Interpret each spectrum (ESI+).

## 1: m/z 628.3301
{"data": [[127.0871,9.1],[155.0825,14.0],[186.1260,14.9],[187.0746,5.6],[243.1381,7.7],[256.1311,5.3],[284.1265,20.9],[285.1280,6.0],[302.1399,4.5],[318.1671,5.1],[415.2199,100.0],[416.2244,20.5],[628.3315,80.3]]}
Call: C27H46N7O10+; most likely C27H45N7O10 as [M+H]+. No structure assigned. (p = 0.98). Observed at 2.6 min.
Possible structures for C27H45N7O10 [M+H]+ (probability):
  CCC(C)C(NC(=O)C(CCC(=O)O)NC(=O)CNC(=O)C1CCCN1C(=O)C(NC(=O)C(N)CC(N)=O)C(C)C)C(=O)O (in silico): 0.08
  CC(C)CC(NC(=O)C(CCC(=O)O)NC(=O)CNC(=O)C1CCCN1C(=O)C(NC(=O)C(N)CC(N)=O)C(C)C)C(=O)O (in silico): 0.03
  something else: 0.89
Fragment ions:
  628.3315: precursor
  415.2199: C18H31N4O7+
  187.0746: C8H7N6+
  155.0825: C7H11N2O2+
  127.0871: C6H11N2O+

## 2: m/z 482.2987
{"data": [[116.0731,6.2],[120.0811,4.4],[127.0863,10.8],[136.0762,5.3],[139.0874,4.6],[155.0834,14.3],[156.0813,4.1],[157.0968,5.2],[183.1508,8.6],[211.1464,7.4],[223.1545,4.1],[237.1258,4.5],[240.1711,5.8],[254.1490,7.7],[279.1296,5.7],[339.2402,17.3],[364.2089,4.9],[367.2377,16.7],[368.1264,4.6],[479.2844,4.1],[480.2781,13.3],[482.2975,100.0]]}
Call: C23H40N5O6+; most likely C23H39N5O6 as [M+H]+. No structure assigned. Class: Polypeptides. (p = 0.93). Observed at 2.7 min.
Fragment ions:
  482.2975: precursor
  339.2402: C17H31N4O3+
  240.1711: C12H22N3O2+
  237.1258: C12H17N2O3+
  223.1545: C10H23O5+
  211.1464: C11H19N2O2+
  183.1508: C10H19N2O+
  156.0813: C11H10N+
  139.0874: C7H11N2O+
  136.0762: C8H10NO+
  120.0811: C8H10N+

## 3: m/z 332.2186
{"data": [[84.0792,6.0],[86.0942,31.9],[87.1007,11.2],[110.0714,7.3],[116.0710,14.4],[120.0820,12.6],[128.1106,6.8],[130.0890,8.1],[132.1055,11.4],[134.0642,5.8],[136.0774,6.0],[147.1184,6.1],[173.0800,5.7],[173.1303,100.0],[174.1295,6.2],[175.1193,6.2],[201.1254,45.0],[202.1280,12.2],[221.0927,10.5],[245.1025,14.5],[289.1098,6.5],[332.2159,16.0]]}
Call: C15H30N3O5+; most likely C15H29N3O5 as [M+H]+. No structure assigned. (p = 0.94). Observed at 2.7 min.
Possible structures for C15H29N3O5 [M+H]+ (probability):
  Ser-Leu-Leu, CC(C)CC(NC(=O)C(CC(C)C)NC(=O)C(N)CO)C(=O)O: 0.23
  Ser-Leu-Ile, CCC(C)C(NC(=O)C(CC(C)C)NC(=O)C(N)CO)C(=O)O: 0.09
  Ser-Ile-Leu, CCC(C)C(NC(=O)C(N)CO)C(=O)NC(CC(C)C)C(=O)O: 0.07
  Ser-Ile-Ile, CCC(C)C(NC(=O)C(NC(=O)C(N)CO)C(C)CC)C(=O)O: 0.05
  something else: 0.56
Fragment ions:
  332.2159: precursor
  201.1254: C9H17N2O3+
  174.1295: C12H16N+
  173.1303: C8H17N2O2+
  147.1184: C11H15+
  136.0774: C8H10NO+
  120.0820: C8H10N+
  116.0710: C5H10NO2+
  110.0714: C5H8N3+

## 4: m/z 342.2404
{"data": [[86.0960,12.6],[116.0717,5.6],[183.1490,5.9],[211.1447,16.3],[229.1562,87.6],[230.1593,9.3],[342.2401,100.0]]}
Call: [M+H]+ of C17H31N3O4: diprotin A, CCC(C)C(N)C(=O)N1CCCC1C(=O)NC(C(=O)O)C(C)CC, or an isomer much like it. (p = 0.92). Observed at 2.7 min.
Possible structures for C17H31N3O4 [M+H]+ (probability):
  diprotin A, CCC(C)C(N)C(=O)N1CCCC1C(=O)NC(C(=O)O)C(C)CC: 0.32
  Leu-Pro-Ile, CCC(C)C(NC(=O)C1CCCN1C(=O)C(N)CC(C)C)C(=O)O: 0.06
  Ile-Pro-Leu, CCC(C)C(N)C(=O)N1CCCC1C(=O)NC(CC(C)C)C(=O)O: 0.04
  Leu-Pro-Leu, CC(C)CC(N)C(=O)N1CCCC1C(=O)NC(CC(C)C)C(=O)O: 0.03
  something else: 0.55
Fragment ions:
  342.2401: precursor
  229.1562: C11H21N2O3+
  211.1447: C11H19N2O2+
  116.0717: C5H10NO2+
  86.0960: C5H12N+

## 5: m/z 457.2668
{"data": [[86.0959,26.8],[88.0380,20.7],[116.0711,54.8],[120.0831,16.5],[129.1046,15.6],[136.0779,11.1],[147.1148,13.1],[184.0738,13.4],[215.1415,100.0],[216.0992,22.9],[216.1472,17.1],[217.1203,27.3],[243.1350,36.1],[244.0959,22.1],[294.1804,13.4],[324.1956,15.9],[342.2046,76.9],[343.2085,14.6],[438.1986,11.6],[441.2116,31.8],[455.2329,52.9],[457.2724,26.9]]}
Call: C21H37N4O7+; most likely C21H36N4O7 as [M+H]+. No structure assigned. (p = 0.95). Observed at 2.9 min.
Fragment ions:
  457.2724: precursor
  342.2046: C16H28N3O5+
  243.1350: C11H19N2O4+
  217.1203: C9H17N2O4+
  216.0992: C8H14N3O4+
  215.1415: C10H19N2O3+
  116.0711: C5H10NO2+
  86.0959: C5H12N+

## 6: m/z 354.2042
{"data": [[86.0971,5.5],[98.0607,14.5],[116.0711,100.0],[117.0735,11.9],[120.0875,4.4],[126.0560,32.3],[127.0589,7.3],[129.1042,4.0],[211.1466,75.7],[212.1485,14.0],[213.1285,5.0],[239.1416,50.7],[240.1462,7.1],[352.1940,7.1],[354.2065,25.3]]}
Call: C17H28N3O5+; most likely C17H27N3O5 as [M+H]+. No structure assigned. (p = 0.96). Observed at 3.0 min.
Possible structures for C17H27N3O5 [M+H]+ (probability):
  CCC(C)C(NC(=O)C1CCCN1C=O)C(=O)N1CCCC1C(=O)O (in silico): 0.12
  CC(C)CC(NC(=O)C1CCCN1C=O)C(=O)N1CCCC1C(=O)O (in silico): 0.06
  something else: 0.82
Fragment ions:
  354.2065: precursor
  239.1416: C12H19N2O3+
  213.1285: C15H17O+
  126.0560: C6H8NO2+
  116.0711: C5H10NO2+
  98.0607: C5H8NO+
  86.0971: C5H12N+

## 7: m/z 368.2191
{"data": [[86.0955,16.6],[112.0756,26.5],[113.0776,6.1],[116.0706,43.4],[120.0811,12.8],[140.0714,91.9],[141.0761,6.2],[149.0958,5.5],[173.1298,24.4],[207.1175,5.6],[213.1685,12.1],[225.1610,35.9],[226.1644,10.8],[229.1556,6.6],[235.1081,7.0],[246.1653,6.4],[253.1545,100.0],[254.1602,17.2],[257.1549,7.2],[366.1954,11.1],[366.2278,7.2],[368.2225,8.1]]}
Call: C18H30N3O5+; most likely C18H29N3O5 as [M+H]+. No structure assigned. (p = 0.95). Observed at 3.1 min.
Possible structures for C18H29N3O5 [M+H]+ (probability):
  CCC(C)C(NC(=O)C1CCCN1C(C)=O)C(=O)N1CCCC1C(=O)O (in silico): 0.09
  CC(=O)N1CCCC1C(=O)NC(CC(C)C)C(=O)N1CCCC1C(=O)O (in silico): 0.08
  something else: 0.83
Fragment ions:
  368.2225: precursor
  257.1549: C17H21O2+
  253.1545: C13H21N2O3+
  235.1081: C12H15N2O3+
  229.1556: C11H21N2O3+
  225.1610: C12H21N2O2+
  207.1175: C16H15+
  173.1298: C8H17N2O2+
  140.0714: C7H10NO2+
  120.0811: C8H10N+
  116.0706: C5H10NO2+
  112.0756: C6H10NO+

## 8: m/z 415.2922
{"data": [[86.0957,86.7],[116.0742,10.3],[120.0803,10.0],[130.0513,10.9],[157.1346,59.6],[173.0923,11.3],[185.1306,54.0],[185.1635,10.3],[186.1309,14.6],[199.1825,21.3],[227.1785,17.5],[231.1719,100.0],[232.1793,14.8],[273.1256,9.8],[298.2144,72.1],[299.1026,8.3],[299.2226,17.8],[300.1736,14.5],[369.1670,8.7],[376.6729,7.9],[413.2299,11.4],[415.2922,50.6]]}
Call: C20H39N4O5+; most likely C20H38N4O5 as [M+H]+. No structure assigned. (p = 0.92). Observed at 3.2 min.
Fragment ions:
  415.2922: precursor
  299.2226: C17H31O4+
  298.2144: C15H28N3O3+
  231.1719: C11H23N2O3+
  199.1825: C11H23N2O+
  185.1306: C9H17N2O2+
  173.0923: C7H13N2O3+
  157.1346: C8H17N2O+
  130.0513: C5H8NO3+

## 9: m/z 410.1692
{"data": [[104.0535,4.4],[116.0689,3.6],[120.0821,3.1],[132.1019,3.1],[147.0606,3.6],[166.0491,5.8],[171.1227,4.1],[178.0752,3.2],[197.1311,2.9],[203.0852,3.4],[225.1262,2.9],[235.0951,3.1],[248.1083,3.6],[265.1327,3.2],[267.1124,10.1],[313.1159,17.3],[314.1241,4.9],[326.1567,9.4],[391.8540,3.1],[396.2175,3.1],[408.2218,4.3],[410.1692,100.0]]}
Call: C20H25N3NaO5+; most likely C20H25N3O5 as [M+Na]+. No structure assigned. Class: Carboxylic acids and derivatives. Another ion of the same compound would help confirm this. (p = 0.93). Observed at 3.3 min.
Fragment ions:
  410.1692: precursor
  314.1241: C15H19N2NaO4+•
  313.1159: C15H18N2NaO4+ (loss of C5H7NO)
  267.1124: C14H16N2NaO2+
  265.1327: C15H18N2NaO+
  248.1083: C17H14NO+
  235.0951: C11H16NaO4+
  225.1262: C14H18NaO+
  166.0491: C6H9NNaO3+
  132.1019: C6H14NO2+
  120.0821: C8H10N+

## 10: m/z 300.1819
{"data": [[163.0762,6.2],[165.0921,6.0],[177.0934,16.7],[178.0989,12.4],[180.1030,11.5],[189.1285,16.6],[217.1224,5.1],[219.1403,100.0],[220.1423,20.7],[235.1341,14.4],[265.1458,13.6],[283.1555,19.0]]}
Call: C15H26NO5+; most likely C15H22O5 as [M+NH4]+. No structure assigned. (p = 0.98). Observed at 3.4 min.
Fragment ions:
  283.1555: C15H23O5+ (loss of NH3)
  265.1458: C15H21O4+ (loss of H2O + NH3)
  235.1341: C14H19O3+ (loss of CH7NO2)
  219.1403: C14H19O2+ (loss of CH7NO3)
  217.1224: C14H17O2+ (loss of CH9NO3)
  189.1285: C13H17O+
  180.1030: C10H14NO2+
  178.0989: C11H14O2+•
  165.0921: C10H13O2+
  163.0762: C10H11O2+

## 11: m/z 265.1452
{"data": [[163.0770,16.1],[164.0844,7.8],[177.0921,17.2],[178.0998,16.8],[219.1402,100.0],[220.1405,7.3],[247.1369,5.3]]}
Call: Composition C15H21O4+; not identified further. (p = 1.00). Observed at 3.4 min.
Fragment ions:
  219.1402: C14H19O2+ (loss of CH2O2)
  178.0998: C11H14O2+•
  177.0921: C11H13O2+ (loss of C4H8O2)
  163.0770: C10H11O2+

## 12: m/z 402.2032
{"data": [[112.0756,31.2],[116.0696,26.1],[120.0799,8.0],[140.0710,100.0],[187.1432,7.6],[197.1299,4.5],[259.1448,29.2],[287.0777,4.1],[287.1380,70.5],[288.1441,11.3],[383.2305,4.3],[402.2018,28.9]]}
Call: C21H28N3O5+; most likely C21H27N3O5 as [M+H]+. No structure assigned. (p = 0.96). Observed at 3.4 min.
Possible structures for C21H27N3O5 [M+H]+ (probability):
  CC(=O)N1CCCC1C(=O)NC(Cc1ccccc1)C(=O)N1CCCC1C(=O)O (in silico): 0.23
  something else: 0.77
Fragment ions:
  402.2018: precursor
  259.1448: C15H19N2O2+
  197.1299: C10H17N2O2+
  140.0710: C7H10NO2+
  112.0756: C6H10NO+

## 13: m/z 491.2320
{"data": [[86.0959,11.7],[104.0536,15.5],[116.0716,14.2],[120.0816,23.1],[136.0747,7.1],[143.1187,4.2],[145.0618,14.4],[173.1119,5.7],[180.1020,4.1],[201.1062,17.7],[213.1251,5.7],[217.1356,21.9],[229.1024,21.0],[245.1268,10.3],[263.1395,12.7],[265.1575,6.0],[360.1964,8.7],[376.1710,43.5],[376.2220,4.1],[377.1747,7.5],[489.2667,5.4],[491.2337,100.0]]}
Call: C24H35N4O5S+; most likely C24H34N4O5S as [M+H]+. No structure assigned. (p = 0.90). Observed at 3.5 min.
Possible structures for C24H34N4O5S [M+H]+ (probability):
  CSCCC(N)C(=O)N1CCCC1C(=O)NC(Cc1ccccc1)C(=O)N1CCCC1C(=O)O (in silico): 0.22
  something else: 0.78
Fragment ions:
  491.2337: precursor
  376.1710: C19H26N3O3S+
  360.1964: C16H30N3O4S+
  265.1575: C14H21N2O3+
  263.1395: C14H19N2O3+
  245.1268: C9H17N4O4+
  217.1356: C13H17N2O+
  213.1251: C10H17N2O3+
  201.1062: C9H17N2OS+
  180.1020: C10H14NO2+
  173.1119: C8H17N2S+
  145.0618: C5H9N2O3+
  143.1187: C7H15N2O+
  120.0816: C8H10N+
  116.0716: C5H10NO2+
  104.0536: C4H10NS+
  86.0959: C5H12N+

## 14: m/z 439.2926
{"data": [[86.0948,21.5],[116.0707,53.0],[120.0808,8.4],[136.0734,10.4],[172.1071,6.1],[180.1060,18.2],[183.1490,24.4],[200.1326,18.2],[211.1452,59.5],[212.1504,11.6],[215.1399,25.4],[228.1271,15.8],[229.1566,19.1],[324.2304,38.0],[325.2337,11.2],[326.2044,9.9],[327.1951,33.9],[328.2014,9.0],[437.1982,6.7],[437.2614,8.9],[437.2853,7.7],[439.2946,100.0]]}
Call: C22H39N4O5+; most likely C22H38N4O5 as [M+H]+. No structure assigned. (p = 0.95). Observed at 3.5 min.
Possible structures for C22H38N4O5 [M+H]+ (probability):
  CCC(C)C(N)C(=O)N1CCCC1C(=O)NC(CC(C)C)C(=O)N1CCCC1C(=O)O (in silico): 0.05
  CC(C)CC(N)C(=O)N1CCCC1C(=O)NC(CC(C)C)C(=O)N1CCCC1C(=O)O (in silico): 0.04
  CCC(C)C(NC(=O)C1CCCN1C(=O)C(N)CC(C)C)C(=O)N1CCCC1C(=O)O (in silico): 0.03
  something else: 0.88
Fragment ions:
  439.2946: precursor
  327.1951: C16H27N2O5+
  324.2304: C17H30N3O3+
  229.1566: C11H21N2O3+
  228.1271: C14H16N2O+•
  215.1399: C10H19N2O3+
  211.1452: C11H19N2O2+
  200.1326: C13H16N2+•
  120.0808: C8H10N+
  116.0707: C5H10NO2+

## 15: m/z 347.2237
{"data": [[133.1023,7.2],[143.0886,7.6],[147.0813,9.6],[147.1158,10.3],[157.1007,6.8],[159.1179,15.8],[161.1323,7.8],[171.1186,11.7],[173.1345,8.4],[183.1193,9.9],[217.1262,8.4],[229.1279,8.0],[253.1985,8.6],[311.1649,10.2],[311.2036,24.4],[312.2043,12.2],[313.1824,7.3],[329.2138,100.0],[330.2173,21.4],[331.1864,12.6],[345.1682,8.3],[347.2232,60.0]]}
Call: Composition C21H31O4+; not identified further. (p = 0.99). Observed at 3.6 min.
Possible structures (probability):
  Tetrahydrocortisone, CC12CCC(O)CC1CCC1C2C(=O)CC2(C)C1CCC2(O)C(=O)CO as [M+H-H2O]+: 0.24
  CC12CCC3C(C1CCC2=O)C1(CC2CC(=O)CCC23C)OCCO1 as [M+H]+: 0.06
  something else: 0.70
Fragment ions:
  347.2232: precursor
  329.2138: C21H29O3+ (loss of H2O)
  313.1824: C20H25O3+ (loss of CH6O)
  311.2036: C21H27O2+ (loss of 2 H2O)
  173.1345: C13H17+
  171.1186: C13H15+
  159.1179: C12H15+
  147.0813: C10H11O+
  133.1023: C10H13+

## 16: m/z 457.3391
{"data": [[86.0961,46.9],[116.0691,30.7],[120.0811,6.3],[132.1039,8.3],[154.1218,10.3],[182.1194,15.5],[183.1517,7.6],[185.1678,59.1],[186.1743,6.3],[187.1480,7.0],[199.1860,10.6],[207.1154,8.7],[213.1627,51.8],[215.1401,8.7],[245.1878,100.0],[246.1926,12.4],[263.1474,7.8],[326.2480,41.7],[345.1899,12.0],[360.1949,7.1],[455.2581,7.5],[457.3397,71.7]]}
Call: C23H45N4O5+; most likely C23H44N4O5 as [M+H]+. No structure assigned. (p = 0.96). Observed at 3.7 min.
Fragment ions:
  457.3397: precursor
  245.1878: C12H25N2O3+
  215.1401: C10H19N2O3+
  187.1480: C14H19+
  182.1194: C10H16NO2+
  120.0811: C8H10N+
  86.0961: C5H12N+

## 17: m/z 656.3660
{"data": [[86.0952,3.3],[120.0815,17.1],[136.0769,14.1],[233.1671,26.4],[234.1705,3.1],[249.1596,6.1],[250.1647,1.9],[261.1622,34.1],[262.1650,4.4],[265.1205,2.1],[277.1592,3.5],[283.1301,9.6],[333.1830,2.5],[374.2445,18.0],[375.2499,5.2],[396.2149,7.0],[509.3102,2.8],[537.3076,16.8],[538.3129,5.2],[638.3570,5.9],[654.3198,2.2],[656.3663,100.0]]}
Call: C34H50N5O8+; most likely C34H49N5O8 as [M+H]+. No structure assigned. (p = 0.97). Observed at 3.7 min.
Possible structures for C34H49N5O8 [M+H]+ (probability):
  CC(C)CC(NC(=O)C(N)Cc1ccccc1)C(=O)NC(CC(C)C)C(=O)NC(Cc1ccc(O)cc1)C(=O)NC(C(=O)O)C(C)O (in silico): 0.11
  something else: 0.89
Fragment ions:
  656.3663: precursor
  638.3570: C34H48N5O7+ (loss of H2O)
  396.2149: C19H30N3O6+
  374.2445: C21H32N3O3+
  333.1830: C18H25N2O4+
  283.1301: C13H19N2O5+
  277.1592: C20H21O+
  265.1205: C13H17N2O4+
  261.1622: C15H21N2O2+
  233.1671: C14H21N2O+
  136.0769: C8H10NO+
  120.0815: C8H10N+

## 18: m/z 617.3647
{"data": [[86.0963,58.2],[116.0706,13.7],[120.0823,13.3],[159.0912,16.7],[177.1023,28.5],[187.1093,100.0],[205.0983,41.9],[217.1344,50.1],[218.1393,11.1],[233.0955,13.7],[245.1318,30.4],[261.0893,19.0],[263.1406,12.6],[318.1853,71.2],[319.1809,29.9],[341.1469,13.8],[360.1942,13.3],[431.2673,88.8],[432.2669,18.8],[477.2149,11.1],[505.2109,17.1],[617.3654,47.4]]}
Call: C31H49N6O7+; most likely C31H48N6O7 as [M+H]+. No structure assigned. Class: Polypeptides. (p = 0.94). Observed at 3.9 min.
Fragment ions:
  617.3654: precursor
  431.2673: C23H35N4O4+
  360.1942: C19H26N3O4+
  341.1469: C14H21N4O6+
  263.1406: C14H19N2O3+
  233.0955: C15H11N3+•
  217.1344: C13H17N2O+
  205.0983: C11H13N2O2+
  187.1093: C8H15N2O3+
  177.1023: C10H13N2O+
  120.0823: C8H10N+
  116.0706: C5H10NO2+
  86.0963: C5H12N+

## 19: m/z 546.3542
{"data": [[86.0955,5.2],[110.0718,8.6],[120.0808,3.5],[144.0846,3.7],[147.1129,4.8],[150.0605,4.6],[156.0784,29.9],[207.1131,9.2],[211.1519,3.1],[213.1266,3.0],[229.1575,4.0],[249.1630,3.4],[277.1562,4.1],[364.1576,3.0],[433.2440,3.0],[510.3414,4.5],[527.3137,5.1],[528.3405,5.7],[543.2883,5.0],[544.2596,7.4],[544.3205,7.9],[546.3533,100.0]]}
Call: Composition C30H48N3O6+; not identified further. (p = 0.98). Observed at 3.9 min.
Fragment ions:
  546.3533: precursor
  277.1562: C15H21N2O3+
  229.1575: C14H19N3+•
  213.1266: C13H15N3+•
  207.1131: C11H15N2O2+
  156.0784: C6H10N3O2+
  147.1129: C6H15N2O2+
  120.0808: C8H10N+
  110.0718: C5H8N3+

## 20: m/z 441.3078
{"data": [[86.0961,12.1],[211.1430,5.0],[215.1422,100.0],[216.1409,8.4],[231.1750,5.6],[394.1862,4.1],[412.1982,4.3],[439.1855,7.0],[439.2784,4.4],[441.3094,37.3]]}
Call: C22H41N4O5+; most likely C22H40N4O5 as [M+H]+. No structure assigned. Class: Polypeptides. (p = 0.92). Observed at 4.0 min.
Possible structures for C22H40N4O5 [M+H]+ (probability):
  CC(C)CC(N)C(=O)NC(CC(C)C)C(=O)N1CCCC1C(=O)NC(C(=O)O)C(C)C (in silico): 0.05
  CCC(C)C(NC(=O)C(N)CC(C)C)C(=O)N1CCCC1C(=O)NC(C(=O)O)C(C)C (in silico): 0.03
  CCC(C)C(N)C(=O)NC(CC(C)C)C(=O)N1CCCC1C(=O)NC(C(=O)O)C(C)C (in silico): 0.03
  something else: 0.89
Fragment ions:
  441.3094: precursor
  231.1750: C16H23O+
  215.1422: C13H17N3+•
  86.0961: C5H12N+

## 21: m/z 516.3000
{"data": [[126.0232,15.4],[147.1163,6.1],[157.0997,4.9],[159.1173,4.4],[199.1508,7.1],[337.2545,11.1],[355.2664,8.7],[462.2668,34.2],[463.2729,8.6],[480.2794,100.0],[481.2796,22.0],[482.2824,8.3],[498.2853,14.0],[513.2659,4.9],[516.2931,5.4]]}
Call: C26H45NO7S, [M+H]+: taurohyocholic acid or an isomer (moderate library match). CC(CCC(=O)NCCS(=O)(=O)O)C1CCC2C3C(O)C(O)C4CC(O)CCC4(C)C3CCC12C. Observed at 4.0 min.
Fragment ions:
  480.2794: C26H42NO5S+ (loss of 2 H2O)
  337.2545: C24H33O+
  126.0232: C2H8NO3S+

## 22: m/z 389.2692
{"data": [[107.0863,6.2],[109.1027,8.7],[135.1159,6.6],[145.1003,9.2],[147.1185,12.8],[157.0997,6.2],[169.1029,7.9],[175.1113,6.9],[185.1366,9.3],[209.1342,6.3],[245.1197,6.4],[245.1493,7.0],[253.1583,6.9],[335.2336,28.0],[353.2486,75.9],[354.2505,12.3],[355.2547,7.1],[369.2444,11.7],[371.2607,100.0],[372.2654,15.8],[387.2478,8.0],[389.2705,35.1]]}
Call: Composition C24H37O4+; not identified further. (p = 1.00). Observed at 4.3 min.
Possible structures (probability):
  3beta-Hydroxy-11-oxo-5beta-chol-8-en-24-oic Acid, CC(CCC(=O)O)C1CCC2C3=C(C(=O)CC21C)C1(C)CCC(O)CC1CC3 as [M+H]+: 0.04
  3,12-Diketocholanic acid, CC(CCC(=O)O)C1CCC2C3CCC4CC(=O)CCC4(C)C3CC(=O)C12C as [M+H]+: 0.04
  3beta,7alpha,12alpha-Trihydroxychol-5-en-24-oic Acid, CC(CCC(=O)O)C1CCC2C3C(O)C=C4CC(O)CCC4(C)C3CC(O)C12C as [M+H-H2O]+: 0.03
  something else: 0.89
Fragment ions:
  389.2705: precursor
  371.2607: C24H35O3+ (loss of H2O)
  353.2486: C24H33O2+ (loss of 2 H2O)
  245.1197: C15H17O3+
  209.1342: C16H17+
  169.1029: C13H13+
  147.1185: C11H15+
  109.1027: C8H13+
  107.0863: C8H11+

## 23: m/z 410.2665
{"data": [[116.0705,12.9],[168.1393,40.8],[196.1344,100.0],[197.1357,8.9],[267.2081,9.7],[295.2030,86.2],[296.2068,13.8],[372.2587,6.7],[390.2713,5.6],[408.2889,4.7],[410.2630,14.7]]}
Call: C21H36N3O5+; most likely C21H35N3O5 as [M+H]+. No structure assigned. (p = 0.97). Observed at 4.4 min.
Fragment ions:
  410.2630: precursor
  295.2030: C16H27N2O3+
  267.2081: C15H27N2O2+
  196.1344: C11H18NO2+
  168.1393: C10H18NO+
  116.0705: C5H10NO2+

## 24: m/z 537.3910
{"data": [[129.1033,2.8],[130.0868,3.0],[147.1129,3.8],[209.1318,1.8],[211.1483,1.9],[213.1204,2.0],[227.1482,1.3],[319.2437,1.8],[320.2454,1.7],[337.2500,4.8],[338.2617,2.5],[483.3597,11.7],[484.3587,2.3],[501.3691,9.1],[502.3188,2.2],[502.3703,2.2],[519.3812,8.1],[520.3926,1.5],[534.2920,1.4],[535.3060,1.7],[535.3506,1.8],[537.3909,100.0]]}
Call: C30H53N2O6+; most likely C30H52N2O6 as [M+H]+. No structure assigned. (p = 0.95). Observed at 4.5 min.
Possible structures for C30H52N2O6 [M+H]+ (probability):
  Lys-CA, CC(CCC(=O)NC(CCCCN)C(=O)O)C1CCC2C3C(O)CC4CC(O)CCC4(C)C3CC(O)C12C: 0.30
  CC(CCC(=O)NC(CCCCN)C(=O)O)C1CCC2C3CC(O)C4CC(O)CCC4(C)C3CC(O)C12C (in silico): 0.05
  something else: 0.65
Fragment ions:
  537.3909: precursor
  520.3926: C30H52N2O5+•
  519.3812: C30H51N2O5+ (loss of H2O)
  501.3691: C30H49N2O4+ (loss of 2 H2O)
  483.3597: C30H47N2O3+ (loss of 3 H2O)
  337.2500: C19H33N2O3+
  320.2454: C16H34NO5+
  211.1483: C16H19+
  147.1129: C6H15N2O2+
  130.0868: C6H12NO2+
  129.1033: C6H13N2O+

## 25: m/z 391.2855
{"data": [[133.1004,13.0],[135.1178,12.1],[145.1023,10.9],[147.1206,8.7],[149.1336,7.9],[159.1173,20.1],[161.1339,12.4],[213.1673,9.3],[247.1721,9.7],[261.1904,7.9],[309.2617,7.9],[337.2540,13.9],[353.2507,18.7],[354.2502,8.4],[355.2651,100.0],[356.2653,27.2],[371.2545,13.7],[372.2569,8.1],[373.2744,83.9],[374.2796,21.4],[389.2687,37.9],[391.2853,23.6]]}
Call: Composition C24H39O4+; not identified further. (p = 1.00). Observed at 4.9 min.
Fragment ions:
  391.2853: precursor
  373.2744: C24H37O3+ (loss of H2O)
  355.2651: C24H35O2+ (loss of 2 H2O)
  337.2540: C24H33O+ (loss of 3 H2O)
  247.1721: C16H23O2+
  161.1339: C12H17+
  159.1173: C12H15+
  149.1336: C11H17+
  145.1023: C11H13+
  135.1178: C10H15+

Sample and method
Sample origin: Mus musculus
Acquired on: maXis
Preparation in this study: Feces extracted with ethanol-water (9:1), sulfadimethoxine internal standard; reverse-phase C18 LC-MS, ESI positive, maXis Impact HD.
Run details: time: 11 months; genotype: Rag1 knockout; extract: ethanol-water (9:1); treatment: high-fat diet; strain: C57Bl/6; health: NASH, obese, no b or t cells; antibiotics: none; material: feces; method: reverse phase C18, ESI positive, maXis Impact HD
Title: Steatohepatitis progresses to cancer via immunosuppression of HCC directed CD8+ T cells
